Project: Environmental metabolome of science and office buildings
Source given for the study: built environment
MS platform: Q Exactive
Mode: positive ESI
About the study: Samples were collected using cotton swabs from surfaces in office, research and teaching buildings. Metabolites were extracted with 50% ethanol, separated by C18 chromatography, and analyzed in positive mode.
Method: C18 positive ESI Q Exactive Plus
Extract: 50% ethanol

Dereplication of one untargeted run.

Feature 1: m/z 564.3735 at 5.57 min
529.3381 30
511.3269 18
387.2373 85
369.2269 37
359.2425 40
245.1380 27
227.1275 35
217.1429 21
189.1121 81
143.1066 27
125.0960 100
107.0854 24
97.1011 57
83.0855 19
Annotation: Likely formula C28H50O10 ([M+NH4]+, ion C28H54NO10+).
Fragment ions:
83.0855 C6H11+
97.1011 C7H13+
107.0854 C8H11+
125.0960 C8H13O+
143.1066 C8H15O2+
189.1121 C9H17O4+
217.1429 C11H21O4+
227.1275 C12H19O4+
245.1380 C12H21O5+
359.2425 C19H35O6+
387.2373 C20H35O7+
511.3269 C28H47O8+ loss of 2 H2O + NH3
529.3381 C28H49O9+ loss of H2O + NH3

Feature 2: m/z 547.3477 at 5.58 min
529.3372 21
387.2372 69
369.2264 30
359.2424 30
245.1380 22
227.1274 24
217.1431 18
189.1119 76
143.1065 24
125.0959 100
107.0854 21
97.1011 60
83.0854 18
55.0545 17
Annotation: Likely formula C28H50O10 ([M+H]+, ion C28H51O10+).
Fragment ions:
55.0545 C4H7+
83.0854 C6H11+
97.1011 C7H13+
107.0854 C8H11+
125.0959 C8H13O+
143.1065 C8H15O2+
189.1119 C9H17O4+
217.1431 C11H21O4+
227.1274 C12H19O4+
245.1380 C12H21O5+
359.2424 C19H35O6+
369.2264 C20H33O6+
387.2372 C20H35O7+
529.3372 C28H49O9+ loss of H2O

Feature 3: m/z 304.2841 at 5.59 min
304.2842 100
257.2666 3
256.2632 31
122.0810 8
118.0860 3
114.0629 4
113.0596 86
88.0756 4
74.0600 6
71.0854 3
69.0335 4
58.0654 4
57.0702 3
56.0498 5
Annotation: Ion formula C17H38NO3+; adduct and structure open. Class: Organonitrogen compounds.
Fragment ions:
56.0498 C3H6N+
58.0654 C3H8N+
69.0335 C4H5O+
74.0600 C3H8NO+
88.0756 C4H10NO+
113.0596 C6H9O2+
118.0860 C5H12NO2+
122.0810 C4H12NO3+
256.2632 C16H34NO+ loss of CH4O2
304.2842 C17H38NO3+ (precursor)

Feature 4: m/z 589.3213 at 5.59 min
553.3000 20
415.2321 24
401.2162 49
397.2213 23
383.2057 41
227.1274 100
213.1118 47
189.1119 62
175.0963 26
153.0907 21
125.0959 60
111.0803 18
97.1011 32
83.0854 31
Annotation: Ion formula C29H49O12+; adduct and structure open. Class: Glycerolipids.
Fragment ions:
83.0854 C6H11+
97.1011 C7H13+
111.0803 C7H11O+
125.0959 C8H13O+
153.0907 C9H13O2+
175.0963 C8H15O4+
189.1119 C9H17O4+
213.1118 C11H17O4+
227.1274 C12H19O4+
383.2057 C20H31O7+
397.2213 C21H33O7+
401.2162 C20H33O8+
415.2321 C21H35O8+
553.3000 C29H45O10+ loss of 2 H2O

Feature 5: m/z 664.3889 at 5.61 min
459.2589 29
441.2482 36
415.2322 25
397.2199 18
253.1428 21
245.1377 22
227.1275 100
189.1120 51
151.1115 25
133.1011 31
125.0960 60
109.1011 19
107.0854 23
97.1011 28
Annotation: Likely formula C32H54O13 ([M+NH4]+, ion C32H58NO13+).
Fragment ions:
97.1011 C7H13+
107.0854 C8H11+
109.1011 C8H13+
125.0960 C8H13O+
133.1011 C10H13+
151.1115 C10H15O+
189.1120 C9H17O4+
227.1275 C12H19O4+
245.1377 C12H21O5+
253.1428 C14H21O4+
415.2322 C21H35O8+
441.2482 C23H37O8+
459.2589 C23H39O9+

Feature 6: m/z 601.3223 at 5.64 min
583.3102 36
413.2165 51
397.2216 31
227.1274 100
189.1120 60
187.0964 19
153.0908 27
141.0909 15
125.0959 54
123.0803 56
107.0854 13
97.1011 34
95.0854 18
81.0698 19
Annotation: Likely formula C30H48O12 ([M+H]+, ion C30H49O12+).
Fragment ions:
81.0698 C6H9+
95.0854 C7H11+
97.1011 C7H13+
107.0854 C8H11+
125.0959 C8H13O+
141.0909 C8H13O2+
153.0908 C9H13O2+
187.0964 C9H15O4+
189.1120 C9H17O4+
227.1274 C12H19O4+
397.2216 C21H33O7+
413.2165 C21H33O8+
583.3102 C30H47O11+ loss of H2O

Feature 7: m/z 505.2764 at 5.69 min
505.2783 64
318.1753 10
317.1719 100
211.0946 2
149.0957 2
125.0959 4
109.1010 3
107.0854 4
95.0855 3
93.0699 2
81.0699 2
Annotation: Likely formula C26H42O8 ([M+Na]+, ion C26H42NaO8+).
Fragment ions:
317.1719 C17H26NaO4+
505.2783 C26H42NaO8+ (precursor)

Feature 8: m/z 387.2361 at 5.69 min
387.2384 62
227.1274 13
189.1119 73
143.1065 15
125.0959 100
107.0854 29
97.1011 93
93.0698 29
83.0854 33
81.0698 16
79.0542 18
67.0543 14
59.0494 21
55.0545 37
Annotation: Ion formula C20H35O7+; adduct and structure open.
Fragment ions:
55.0545 C4H7+
59.0494 C3H7O+
67.0543 C5H7+
79.0542 C6H7+
81.0698 C6H9+
83.0854 C6H11+
93.0698 C7H9+
97.1011 C7H13+
107.0854 C8H11+
125.0959 C8H13O+
143.1065 C8H15O2+
189.1119 C9H17O4+
227.1274 C12H19O4+
387.2384 C20H35O7+ (precursor)

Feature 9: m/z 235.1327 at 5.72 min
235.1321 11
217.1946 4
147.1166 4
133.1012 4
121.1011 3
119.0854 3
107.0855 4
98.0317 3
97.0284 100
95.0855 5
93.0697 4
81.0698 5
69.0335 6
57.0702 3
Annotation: Ion formula C14H19O3+; adduct and structure open.
Fragment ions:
69.0335 C4H5O+
81.0698 C6H9+
95.0855 C7H11+
97.0284 C5H5O2+
107.0855 C8H11+
235.1321 C14H19O3+ (precursor)

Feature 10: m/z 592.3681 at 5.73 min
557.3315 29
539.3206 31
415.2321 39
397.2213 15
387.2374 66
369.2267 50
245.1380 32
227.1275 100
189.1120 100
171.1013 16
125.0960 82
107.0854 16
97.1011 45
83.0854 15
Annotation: Likely formula C29H50O11 ([M+NH4]+, ion C29H54NO11+).
Fragment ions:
83.0854 C6H11+
97.1011 C7H13+
107.0854 C8H11+
125.0960 C8H13O+
171.1013 C9H15O3+
189.1120 C9H17O4+
227.1275 C12H19O4+
245.1380 C12H21O5+
369.2267 C20H33O6+
387.2374 C20H35O7+
415.2321 C21H35O8+
539.3206 C29H47O9+ loss of 2 H2O + NH3
557.3315 C29H49O10+ loss of H2O + NH3

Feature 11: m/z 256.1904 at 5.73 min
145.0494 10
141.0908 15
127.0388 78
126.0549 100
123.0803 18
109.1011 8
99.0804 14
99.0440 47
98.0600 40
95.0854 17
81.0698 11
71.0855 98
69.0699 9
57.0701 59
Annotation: Likely formula C14H25NO3 ([M+H]+, ion C14H26NO3+).
Fragment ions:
57.0701 C4H9+
69.0699 C5H9+
71.0855 C5H11+
81.0698 C6H9+
95.0854 C7H11+
98.0600 C5H8NO+
99.0440 C5H7O2+
99.0804 C6H11O+
109.1011 C8H13+
126.0549 C6H8NO2+
127.0388 C6H7O3+
141.0908 C8H13O2+

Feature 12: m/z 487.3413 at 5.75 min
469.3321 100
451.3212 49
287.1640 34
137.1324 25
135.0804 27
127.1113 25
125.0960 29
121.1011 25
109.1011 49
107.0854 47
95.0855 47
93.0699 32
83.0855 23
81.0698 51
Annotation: Ion formula C30H47O5+; adduct and structure open.
Fragment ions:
81.0698 C6H9+
83.0855 C6H11+
93.0699 C7H9+
95.0855 C7H11+
107.0854 C8H11+
109.1011 C8H13+
121.1011 C9H13+
125.0960 C8H13O+
127.1113 C8H15O+
135.0804 C9H11O+
137.1324 C10H17+
287.1640 C18H23O3+
451.3212 C30H43O3+ loss of 2 H2O
469.3321 C30H45O4+ loss of H2O

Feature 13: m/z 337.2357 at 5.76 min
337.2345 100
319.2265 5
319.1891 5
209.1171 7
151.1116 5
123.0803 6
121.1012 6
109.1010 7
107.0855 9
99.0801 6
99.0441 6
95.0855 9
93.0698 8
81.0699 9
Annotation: Not annotated.

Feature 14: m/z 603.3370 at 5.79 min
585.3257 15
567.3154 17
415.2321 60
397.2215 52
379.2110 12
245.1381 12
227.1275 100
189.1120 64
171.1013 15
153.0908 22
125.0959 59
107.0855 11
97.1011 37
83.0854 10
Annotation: Ion formula C30H51O12+; adduct and structure open.
Fragment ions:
83.0854 C6H11+
97.1011 C7H13+
107.0855 C8H11+
125.0959 C8H13O+
153.0908 C9H13O2+
171.1013 C9H15O3+
189.1120 C9H17O4+
227.1275 C12H19O4+
245.1381 C12H21O5+
379.2110 C21H31O6+
397.2215 C21H33O7+
415.2321 C21H35O8+
567.3154 C30H47O10+ loss of 2 H2O
585.3257 C30H49O11+ loss of H2O

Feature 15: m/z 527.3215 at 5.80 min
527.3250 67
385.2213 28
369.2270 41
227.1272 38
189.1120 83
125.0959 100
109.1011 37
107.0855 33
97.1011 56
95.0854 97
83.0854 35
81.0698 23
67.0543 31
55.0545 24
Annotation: No confident match or formula.

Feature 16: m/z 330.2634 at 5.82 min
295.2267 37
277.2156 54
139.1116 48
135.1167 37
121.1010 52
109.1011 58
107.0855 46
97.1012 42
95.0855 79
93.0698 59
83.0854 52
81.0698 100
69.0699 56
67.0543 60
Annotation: Ion formula C18H36NO4+; adduct and structure open.
Fragment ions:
67.0543 C5H7+
69.0699 C5H9+
81.0698 C6H9+
83.0854 C6H11+
93.0698 C7H9+
95.0855 C7H11+
97.1012 C7H13+
107.0855 C8H11+
109.1011 C8H13+
121.1010 C9H13+
135.1167 C10H15+
139.1116 C9H15O+
277.2156 C18H29O2+ loss of 2 H2O + NH3
295.2267 C18H31O3+ loss of H2O + NH3

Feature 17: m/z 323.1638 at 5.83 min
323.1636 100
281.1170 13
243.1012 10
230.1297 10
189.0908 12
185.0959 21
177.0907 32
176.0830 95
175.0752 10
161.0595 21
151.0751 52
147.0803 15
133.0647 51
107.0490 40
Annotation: Best ion formula, uncertain: C21H23O3+. This ion alone may not settle the call.
Fragment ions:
107.0490 C7H7O+
133.0647 C9H9O+
147.0803 C10H11O+
151.0751 C9H11O2+
161.0595 C10H9O2+
175.0752 C11H11O2+
176.0830 C11H12O2+•
177.0907 C11H13O2+
185.0959 C13H13O+
189.0908 C12H13O2+
230.1297 C15H18O2+•
243.1012 C15H15O3+ loss of C6H8
281.1170 C18H17O3+ loss of C3H6
323.1636 C21H23O3+ (precursor)

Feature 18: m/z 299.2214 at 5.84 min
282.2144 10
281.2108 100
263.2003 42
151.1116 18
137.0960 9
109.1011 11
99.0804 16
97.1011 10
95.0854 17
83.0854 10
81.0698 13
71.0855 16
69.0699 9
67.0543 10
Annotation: Likely formula C17H30O4 ([M+H]+, ion C17H31O4+).
Fragment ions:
67.0543 C5H7+
69.0699 C5H9+
71.0855 C5H11+
81.0698 C6H9+
83.0854 C6H11+
95.0854 C7H11+
97.1011 C7H13+
99.0804 C6H11O+
109.1011 C8H13+
137.0960 C9H13O+
151.1116 C10H15O+
263.2003 C17H27O2+ loss of 2 H2O
281.2108 C17H29O3+ loss of H2O

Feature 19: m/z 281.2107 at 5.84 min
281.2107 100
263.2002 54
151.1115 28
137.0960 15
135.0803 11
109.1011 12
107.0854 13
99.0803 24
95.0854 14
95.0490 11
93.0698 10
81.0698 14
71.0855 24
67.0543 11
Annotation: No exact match. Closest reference: FA 18:3;O ([M+H]+ 295.2268), shifted by -14.0157 (-CH2). Formula C17H28O3, [M+H]+. Most simply one CH2 fewer (demethylated form or lower homolog), position undetermined. The formula is firmer than the structure. Possibly an in-source product of 18.
Fragment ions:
67.0543 C5H7+
71.0855 C5H11+
81.0698 C6H9+
93.0698 C7H9+
95.0490 C6H7O+
95.0854 C7H11+
99.0803 C6H11O+
107.0854 C8H11+
109.1011 C8H13+
137.0960 C9H13O+
151.1115 C10H15O+
263.2002 C17H27O2+ loss of H2O
281.2107 C17H29O3+ (precursor)

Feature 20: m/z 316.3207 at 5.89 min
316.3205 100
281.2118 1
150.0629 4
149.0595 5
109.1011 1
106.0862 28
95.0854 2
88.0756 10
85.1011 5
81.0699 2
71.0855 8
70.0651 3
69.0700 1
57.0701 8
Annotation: Ion formula C19H42NO2+; adduct and structure open.
Fragment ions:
57.0701 C4H9+
71.0855 C5H11+
81.0699 C6H9+
85.1011 C6H13+
95.0854 C7H11+
109.1011 C8H13+
316.3205 C19H42NO2+ (precursor)

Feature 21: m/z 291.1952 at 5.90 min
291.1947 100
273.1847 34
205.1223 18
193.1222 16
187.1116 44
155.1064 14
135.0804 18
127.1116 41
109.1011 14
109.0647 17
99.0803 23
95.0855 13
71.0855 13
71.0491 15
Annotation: Ion formula C18H27O3+; adduct and structure open.
Fragment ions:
71.0491 C4H7O+
71.0855 C5H11+
95.0855 C7H11+
99.0803 C6H11O+
109.0647 C7H9O+
109.1011 C8H13+
127.1116 C8H15O+
135.0804 C9H11O+
155.1064 C9H15O2+
187.1116 C13H15O+
193.1222 C12H17O2+ loss of C6H10O
205.1223 C13H17O2+ loss of C5H10O
273.1847 C18H25O2+ loss of H2O
291.1947 C18H27O3+ (precursor)

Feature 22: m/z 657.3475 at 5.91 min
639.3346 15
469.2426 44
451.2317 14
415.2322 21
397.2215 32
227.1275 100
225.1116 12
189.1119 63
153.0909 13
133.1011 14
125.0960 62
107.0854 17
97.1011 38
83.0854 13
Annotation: Likely formula C33H52O13 ([M+H]+, ion C33H53O13+).
Fragment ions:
83.0854 C6H11+
97.1011 C7H13+
107.0854 C8H11+
125.0960 C8H13O+
133.1011 C10H13+
153.0909 C9H13O2+
189.1119 C9H17O4+
225.1116 C12H17O4+
227.1275 C12H19O4+
397.2215 C21H33O7+
415.2322 C21H35O8+
451.2317 C24H35O8+
469.2426 C24H37O9+

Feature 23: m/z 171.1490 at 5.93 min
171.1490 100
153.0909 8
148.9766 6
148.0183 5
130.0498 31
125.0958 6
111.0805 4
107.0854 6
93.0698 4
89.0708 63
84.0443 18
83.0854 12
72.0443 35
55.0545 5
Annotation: Likely formula C9H18N2O ([M+H]+, ion C9H19N2O+).
Candidates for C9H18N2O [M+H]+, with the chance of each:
3-Cyclohexyl-1,1-dimethylurea, CN(C)C(=O)NC1CCCCC1 14%
not listed 86%
Fragment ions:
55.0545 C4H7+
72.0443 C3H6NO+ loss of C6H13N
83.0854 C6H11+ loss of C3H8N2O
84.0443 C4H6NO+ loss of C5H13N
89.0708 C3H9N2O+ loss of C6H10
93.0698 C7H9+ loss of C2H10N2O
107.0854 C8H11+ loss of CH8N2O
111.0805 C7H11O+ loss of C2H8N2
125.0958 C8H13O+ loss of CH6N2
171.1490 C9H19N2O+ (precursor)

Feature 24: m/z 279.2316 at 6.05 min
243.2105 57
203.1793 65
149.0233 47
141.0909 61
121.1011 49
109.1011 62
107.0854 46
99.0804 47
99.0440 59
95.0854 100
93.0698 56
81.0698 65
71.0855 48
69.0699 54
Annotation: Ion formula C18H31O2+; adduct and structure open.
Fragment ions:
69.0699 C5H9+
71.0855 C5H11+
81.0698 C6H9+
93.0698 C7H9+
95.0854 C7H11+
99.0440 C5H7O2+
99.0804 C6H11O+
107.0854 C8H11+
109.1011 C8H13+
121.1011 C9H13+
141.0909 C8H13O2+
203.1793 C15H23+ loss of C3H8O2
243.2105 C18H27+ loss of 2 H2O

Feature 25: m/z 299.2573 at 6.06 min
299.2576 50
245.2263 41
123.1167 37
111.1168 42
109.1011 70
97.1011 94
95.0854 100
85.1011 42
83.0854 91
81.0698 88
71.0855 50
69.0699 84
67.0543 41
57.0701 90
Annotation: Ion formula C18H35O3+; adduct and structure open. Class: Fatty Acyls.
Fragment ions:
57.0701 C4H9+
67.0543 C5H7+
69.0699 C5H9+
71.0855 C5H11+
81.0698 C6H9+
83.0854 C6H11+
85.1011 C6H13+
95.0854 C7H11+
97.1011 C7H13+
109.1011 C8H13+
111.1168 C8H15+
123.1167 C9H15+
245.2263 C18H29+ loss of 3 H2O
299.2576 C18H35O3+ (precursor)

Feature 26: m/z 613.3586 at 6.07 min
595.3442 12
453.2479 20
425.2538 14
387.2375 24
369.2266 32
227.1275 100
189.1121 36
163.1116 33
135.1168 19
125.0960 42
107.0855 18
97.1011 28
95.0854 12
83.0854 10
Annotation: Likely formula C32H52O11 ([M+H]+, ion C32H53O11+).
Fragment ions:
83.0854 C6H11+
95.0854 C7H11+
97.1011 C7H13+
107.0855 C8H11+
125.0960 C8H13O+
135.1168 C10H15+
163.1116 C11H15O+
189.1121 C9H17O4+
227.1275 C12H19O4+
369.2266 C20H33O6+
387.2375 C20H35O7+
425.2538 C23H37O7+
453.2479 C24H37O8+

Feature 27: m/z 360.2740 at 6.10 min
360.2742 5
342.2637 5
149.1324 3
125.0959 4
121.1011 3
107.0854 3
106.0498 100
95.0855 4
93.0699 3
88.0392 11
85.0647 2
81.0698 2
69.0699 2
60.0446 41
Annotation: Likely formula C19H37NO5 ([M+H]+, ion C19H38NO5+). Class: Carboxylic acids and derivatives.
Fragment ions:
60.0446 C2H6NO+
88.0392 C3H6NO2+
106.0498 C3H8NO3+
125.0959 C8H13O+
342.2637 C19H36NO4+ loss of H2O
360.2742 C19H38NO5+ (precursor)

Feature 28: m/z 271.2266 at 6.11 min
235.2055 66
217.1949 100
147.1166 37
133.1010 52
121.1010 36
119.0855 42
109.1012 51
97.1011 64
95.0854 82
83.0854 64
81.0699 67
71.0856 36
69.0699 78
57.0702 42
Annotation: Ion formula C16H31O3+; adduct and structure open.
Fragment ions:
57.0702 C4H9+
69.0699 C5H9+
71.0856 C5H11+
81.0699 C6H9+
83.0854 C6H11+
95.0854 C7H11+
97.1011 C7H13+
109.1012 C8H13+
119.0855 C9H11+
121.1010 C9H13+
133.1010 C10H13+
147.1166 C11H15+
217.1949 C16H25+ loss of 3 H2O
235.2055 C16H27O+ loss of 2 H2O

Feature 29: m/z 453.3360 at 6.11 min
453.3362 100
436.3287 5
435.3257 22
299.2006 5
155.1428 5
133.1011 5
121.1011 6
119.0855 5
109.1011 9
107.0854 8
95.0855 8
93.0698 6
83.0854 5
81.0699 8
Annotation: Ion formula C30H45O3+; adduct and structure open.
Fragment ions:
81.0699 C6H9+
83.0854 C6H11+
93.0698 C7H9+
95.0855 C7H11+
107.0854 C8H11+
109.1011 C8H13+
119.0855 C9H11+
121.1011 C9H13+
133.1011 C10H13+
155.1428 C10H19O+
299.2006 C20H27O2+
435.3257 C30H43O2+ loss of H2O
453.3362 C30H45O3+ (precursor)

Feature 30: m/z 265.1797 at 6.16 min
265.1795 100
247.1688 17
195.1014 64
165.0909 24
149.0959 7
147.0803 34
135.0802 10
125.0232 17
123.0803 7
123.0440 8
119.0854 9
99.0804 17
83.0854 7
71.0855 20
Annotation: Ion formula C16H25O3+; adduct and structure open.
Fragment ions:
71.0855 C5H11+
83.0854 C6H11+
99.0804 C6H11O+
119.0854 C9H11+
123.0440 C7H7O2+
125.0232 C6H5O3+
135.0802 C9H11O+
147.0803 C10H11O+
149.0959 C10H13O+
165.0909 C10H13O2+
195.1014 C11H15O3+ loss of C5H10
247.1688 C16H23O2+ loss of H2O
265.1795 C16H25O3+ (precursor)

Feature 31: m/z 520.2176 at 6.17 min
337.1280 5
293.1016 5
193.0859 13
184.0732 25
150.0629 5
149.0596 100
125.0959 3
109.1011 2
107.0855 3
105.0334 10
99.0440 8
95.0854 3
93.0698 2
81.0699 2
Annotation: Likely formula C26H30O10 ([M+NH4]+, ion C26H34NO10+). Class: Benzene and substituted derivatives.
Candidates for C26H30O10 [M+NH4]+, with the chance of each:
O=C(CCC(=O)OCCOCCOC(=O)c1ccccc1)OCCOCCOC(=O)c1ccccc1 (in silico) 23%
not listed 77%
Fragment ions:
99.0440 C5H7O2+
105.0334 C7H5O+
149.0596 C9H9O2+
184.0732 C9H12O4+•
193.0859 C11H13O3+
293.1016 C15H17O6+
337.1280 C17H21O7+

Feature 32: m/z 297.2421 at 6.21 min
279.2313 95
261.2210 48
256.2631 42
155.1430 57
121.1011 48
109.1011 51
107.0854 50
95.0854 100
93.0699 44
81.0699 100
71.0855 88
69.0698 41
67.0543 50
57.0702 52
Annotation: Ion formula C18H33O3+; adduct and structure open.
Fragment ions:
57.0702 C4H9+
67.0543 C5H7+
69.0698 C5H9+
71.0855 C5H11+
81.0699 C6H9+
93.0699 C7H9+
95.0854 C7H11+
107.0854 C8H11+
109.1011 C8H13+
121.1011 C9H13+
155.1430 C10H19O+
261.2210 C18H29O+ loss of 2 H2O
279.2313 C18H31O2+ loss of H2O

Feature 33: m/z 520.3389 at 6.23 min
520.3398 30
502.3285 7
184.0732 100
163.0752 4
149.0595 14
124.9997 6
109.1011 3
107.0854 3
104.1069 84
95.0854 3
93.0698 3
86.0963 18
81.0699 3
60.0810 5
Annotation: Fragments are those of a lysophosphatidylcholine. Mass fits LPC 18:2, C26H50NO7P, as [M+H]+. The chain is known only by its carbons and double bonds.
Fragment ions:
60.0810 C3H10N+
86.0963 C5H12N+
104.1069 C5H14NO+
124.9997 C2H6O4P+
149.0595 C9H9O2+
163.0752 C10H11O2+
184.0732 C5H15NO4P+
502.3285 C26H49NO6P+ loss of H2O
520.3398 C26H51NO7P+ (precursor)
